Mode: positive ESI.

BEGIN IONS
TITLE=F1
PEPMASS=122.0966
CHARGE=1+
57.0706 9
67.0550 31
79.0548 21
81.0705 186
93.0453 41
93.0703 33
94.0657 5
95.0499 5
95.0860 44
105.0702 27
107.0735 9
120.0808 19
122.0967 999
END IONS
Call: Composition C8H12N+; not identified further. (p = 0.96). Observed at 0.7 min.
Assigned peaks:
m/z 57.0706 C4H9+
m/z 67.0550 C5H7+
m/z 79.0548 C6H7+
m/z 81.0705 C6H9+
m/z 93.0703 C7H9+
m/z 95.0860 C7H11+
m/z 105.0702 C8H9+
m/z 122.0967 C8H12N+ precursor

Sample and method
Organism: Thalassiosira weissflogii
MS platform: Q Exactive Plus
Study design: A mannose-rich polymer (slime) from the diatom Thalassiosira weissflogii was partly hydrolyzed with mild acid or hydrogen peroxide and compared with an untreated control. The aim is to characterise the polysaccharide by its sugar fragments using HILIC LC-MS/MS.
This injection: treatment: hydrogen peroxide hydrolysis (3% H2O2, 50 C, 8 h); material: mannose-rich polymer (slime)
Project: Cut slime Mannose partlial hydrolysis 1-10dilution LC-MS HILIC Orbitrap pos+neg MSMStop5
